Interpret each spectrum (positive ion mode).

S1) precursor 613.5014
(55.0543 32)[C4H7+] (57.0700 15)[C4H9+] (67.0542 73)[C5H7+] (69.0698 35)[C5H9+]
(71.0490 7)[C4H7O+] (79.0540 24)[C6H7+] (81.0697 90)[C6H9+] (83.0853 37)[C6H11+]
(91.0541 10)[C7H7+] (93.0696 29)[C7H9+] (95.0853 100)[C7H11+] (97.0645 8)[C6H9O+]
(97.1010 20)[C7H13+] (105.0696 15)[C8H9+] (107.0853 23)[C8H11+] (109.1011 59)[C8H13+]
(111.1167 10)[C8H15+] (119.0852 15)[C9H11+] (121.1008 20)[C9H13+] (123.1168 29)[C9H15+]
(131.0851 13)[C10H11+] (133.1009 12)[C10H13+] (135.1163 24)[C10H15+] (137.1320 12)[C10H17+]
(145.1007 7)[C11H13+] (147.1163 13)[C11H15+] (149.1322 10)[C11H17+] (161.1317 9)[C12H17+]
(173.1317 6)[C13H17+] (179.1425 10)[C12H19O+] (261.2201 28)[C18H29O+] (279.2314 94)[C18H31O2+]
(281.2463 10)[C18H33O2+] (297.2416 66)[C18H33O3+] (412.4281 7) (595.4904 23)[C36H67O6+ loss of H2O]
What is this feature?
Tentative composition C36H69O7+. It comes off at 8.1 min.

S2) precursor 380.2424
(60.0808 26)[C3H10N+] (67.0544 8)[C5H7+] (79.0540 7)[C6H7+] (81.0697 13)[C6H9+]
(85.0283 86)[C4H5O2+] (93.0698 11)[C7H9+] (95.0851 9)[C7H11+] (105.0700 9)[C8H9+]
(106.9531 5) (107.0852 14)[C8H11+] (117.0697 23)[C9H9+] (131.0856 15)[C10H11+]
(144.1020 13)[C7H14NO2+] (158.9275 6) (195.1439 5) (232.1172 56)[C10H18NO5+ loss of C11H16]
(380.2417 100)[precursor]
Best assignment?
CAR 14:4;O, C21H33NO5, [M+H]+; acylcarnitine by its class-specific fragments. The places of the oxygens and of any double bond are not determined. It comes off at 5.4 min.

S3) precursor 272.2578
(57.0700 20)[C4H9+] (62.0601 100)[C2H8NO+] (71.0853 7)[C5H11+] (85.1009 7)[C6H13+ loss of C10H21NO2]
(120.9174 4) (169.8531 4) (233.1405 5) (255.2304 7)[C16H31O2+ loss of NH3]
(272.2578 23)[precursor]
Which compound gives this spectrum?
[M+H]+ of NAE 14:0, C16H33NO2 (rule-based lipid annotation). It comes off at 7.5 min.

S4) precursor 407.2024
(61.0107 7)[C2H5S+] (67.0541 7)[C5H7+] (79.0540 8)[C6H7+] (81.0698 12)[C6H9+]
(84.0806 100)[C5H10N+] (93.0696 6)[C7H9+] (95.0853 35)[C7H11+] (107.0856 5)[C8H11+]
(123.0802 77)[C8H11O+] (129.1020 24)[C6H13N2O+] (130.0856 10)[C6H12NO2+] (171.0836 28)[C9H15OS+]
(189.1226 7)[C8H17N2O3+] (219.0867 41)[C10H19OS2+ loss of C8H16N2O3] (254.1571 17)[C14H24NOS+ loss of C4H11NO3S] (302.1589 11)
(341.1878 5)[C17H29N2O3S+ loss of CH6OS] (353.2446 10) (359.1989 27)[C17H31N2O4S+ loss of CH4S] (371.2562 6)
(389.1918 7)[C18H33N2O3S2+ loss of H2O] (407.2022 17)[precursor]
Best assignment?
Likely formula C18H34N2O4S2 ([M+H]+, ion C18H35N2O4S2+). Likely class: Carboxylic acids and derivatives. It comes off at 5.3 min.
Structure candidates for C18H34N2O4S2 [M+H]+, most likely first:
- CSCCC(CCCCC(=O)NCCCCC(NC(C)=O)C(=O)O)SC (in silico) (12%)
- something else (88%)

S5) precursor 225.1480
(57.0337 6)[C3H5O+ loss of C10H16O2] (58.0653 6) (67.0543 9)[C5H7+ loss of C8H14O3] (79.0540 12)[C6H7+ loss of C7H14O3]
(81.0697 63)[C6H9+ loss of C7H12O3] (93.0697 27)[C7H9+ loss of C6H12O3] (94.0730 14) (121.0645 8)[C8H9O+ loss of C5H12O2]
(122.0681 5) (123.1166 100)[C9H15+ loss of C4H6O3] (151.1116 19)[C10H15O+ loss of C3H6O2] (165.0543 11)
(166.0575 10)
Annotation?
Ion formula C13H21O3+; adduct and structure open. It comes off at 5.4 min.

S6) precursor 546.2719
(60.0809 16)[C3H10N+] (85.0282 92)[C4H5O2+] (123.0437 59)[C7H7O2+] (305.2096 14)[C19H29O3+]
(466.3148 100)[C26H44NO6+ loss of SO3]
What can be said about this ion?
Likely formula C26H43NO9S ([M+H]+, ion C26H44NO9S+). It comes off at 5.6 min.
Structure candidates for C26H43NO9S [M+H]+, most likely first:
- C[N+](C)(C)CC(CC(=O)[O-])OC(=O)CCCCCCCCCCCCc1cc(O)cc(OS(=O)(=O)O)c1 (in silico) (22%)
- something else (78%)

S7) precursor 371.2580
(55.0544 6)[C4H7+] (67.0541 5)[C5H7+] (79.0541 6)[C6H7+] (81.0697 11)[C6H9+]
(83.0489 4) (91.0541 4)[C7H7+] (93.0697 10)[C7H9+] (95.0853 8)[C7H11+]
(101.0593 6) (105.0698 11)[C8H9+] (107.0852 9)[C8H11+] (109.0646 5)
(119.0854 12)[C9H11+] (121.1011 6)[C9H13+] (131.0853 6)[C10H11+] (133.1007 7)[C10H13+]
(143.0852 6)[C11H11+] (145.1013 10)[C11H13+] (147.1161 6)[C11H15+] (157.1008 7)[C12H13+]
(159.1170 11)[C12H15+] (171.1161 6)[C13H15+] (173.1328 5)[C13H17+ loss of C11H18O3] (185.1327 4)[C14H17+ loss of C10H18O3]
(197.1322 8)[C15H17+ loss of C9H18O3] (211.1476 6)[C16H19+ loss of C8H16O3] (228.0467 4) (229.1578 4)
(237.1634 7) (252.1879 4) (255.1732 4) (259.1687 5)
(265.1946 4) (335.2364 11)[C24H31O+ loss of 2 H2O] (353.2464 28)[C24H33O2+ loss of H2O] (371.2571 100)[precursor]
What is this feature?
Level 3: related to the [M+H-H2O]+ ion of Deoxycholic acid, CC(CCC(=O)O)C1CCC2C3CCC4CC(O)CCC4(C)C3CC(O)C12C, with -H4 (-4.0313 Da). That gives C24H35O3+. The link is tentative. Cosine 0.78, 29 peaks. It comes off at 5.4 min.

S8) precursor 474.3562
(55.0543 5)[C4H7+] (57.0337 5)[C3H5O+] (60.0809 20)[C3H10N+] (66.9624 4)
(67.0542 33)[C5H7+] (79.0540 21)[C6H7+] (80.0185 5) (81.0696 21)[C6H9+]
(85.0282 97)[C4H5O2+] (91.0648 15) (93.0696 17)[C7H9+] (95.0854 16)[C7H11+]
(105.0698 15)[C8H9+] (109.1013 6)[C8H13+] (119.0851 15)[C9H11+] (121.1010 9)[C9H13+]
(133.1010 8)[C10H13+] (145.1012 7)[C11H13+] (157.0994 6) (201.1675 5)
(283.8282 5) (306.3563 5) (312.2314 5)[C21H30NO+ loss of C8H18O3] (461.5213 5)
(474.3556 100)[precursor]
What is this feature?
Ion formula C29H48NO4+; adduct and structure open. It comes off at 6.9 min.

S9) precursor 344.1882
(55.0544 10)[C4H7+] (57.0700 34)[C4H9+] (58.9950 9)[C2H3S+] (67.0540 32)[C5H7+]
(69.0698 22)[C5H9+] (71.0855 32)[C5H11+] (76.0211 8)[C2H6NS+] (79.0541 17)[C6H7+]
(81.0696 24)[C6H9+] (85.0282 15)[C4H5O2+] (85.1010 18)[C6H13+] (86.9897 11)[C3H3OS+]
(88.0390 23)[C3H6NO2+] (91.0650 10) (93.0697 10)[C7H9+] (95.0494 7)[C6H7O+]
(95.0853 30)[C7H11+] (96.0442 16)[C5H6NO+] (99.0263 11)[C5H7S+] (105.0700 9)[C8H9+]
(107.0853 7)[C8H11+] (109.1008 7)[C8H13+] (122.0265 11)[C3H8NO2S+] (135.0801 11)[C9H11O+]
(139.0207 14)[C7H7OS+] (155.1432 34)[C10H19O+ loss of C7H11NO3S] (222.1848 70)[C14H24NO+ loss of C3H6O3S] (223.1693 32)[C14H23O2+ loss of C3H7NO2S]
(239.1457 96)[C14H23OS+ loss of C3H7NO3] (240.1956 22)[C14H26NO2+ loss of C3H4O2S] (258.1520 15)[C13H24NO2S+ loss of C4H6O2] (280.1733 12)[C16H26NOS+ loss of CH2O2 + H2O]
(298.1829 11)[C16H28NO2S+ loss of CH2O2] (326.1762 8) (327.1612 9)[C17H27O4S+ loss of NH3] (344.1876 100)[precursor]
Identity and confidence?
Likely formula C17H29NO4S ([M+H]+, ion C17H30NO4S+). Likely class: Carboxylic acids and derivatives. It comes off at 5.8 min.

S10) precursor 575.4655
(51.0116 6) (55.0543 19)[C4H7+] (67.0542 62)[C5H7+] (69.0697 21)[C5H9+]
(79.0540 25)[C6H7+] (81.0697 100)[C6H9+] (83.0851 18)[C6H11+] (91.0539 13)[C7H7+]
(93.0696 33)[C7H9+] (95.0853 66)[C7H11+] (105.0698 19)[C8H9+] (107.0852 22)[C8H11+]
(109.1010 20)[C8H13+] (119.0852 14)[C9H11+] (121.1009 18)[C9H13+] (123.1166 20)[C9H15+]
(131.0853 18)[C10H11+] (133.1013 13)[C10H13+] (137.1321 9)[C10H17+] (263.7861 9)
(279.2315 10)[C18H31O2+] (285.0624 8) (315.9482 8) (342.0176 8)
(360.0500 8) (418.2678 10) (575.4679 48)[precursor]
Annotation?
Tentative composition C36H63O5+. It comes off at 8.7 min.

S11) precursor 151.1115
(57.0335 4)[C3H5O+ loss of C7H10] (66.9618 2) (67.0541 3)[C5H7+ loss of C5H8O] (79.0540 5)[C6H7+ loss of C4H8O]
(81.0698 5)[C6H9+ loss of C4H6O] (89.0597 11) (93.0695 2)[C7H9+ loss of C3H6O] (95.0486 3)[C6H7O+ loss of C4H8]
(95.0854 5)[C7H11+ loss of C3H4O] (109.0647 25)[C7H9O+ loss of C3H6] (122.0725 27)[C8H10O+•] (123.0805 5)[C8H11O+ loss of C2H4]
(133.1007 3)[C10H13+ loss of H2O] (151.1116 100)[precursor]
Annotation?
Ion formula C10H15O+; adduct and structure open. It comes off at 5.8 min.

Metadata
Species: Mus musculus
Acquired on: Q Exactive
Sample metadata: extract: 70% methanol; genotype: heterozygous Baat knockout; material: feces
Dataset: BAAT knockout mouse metabolome
Repository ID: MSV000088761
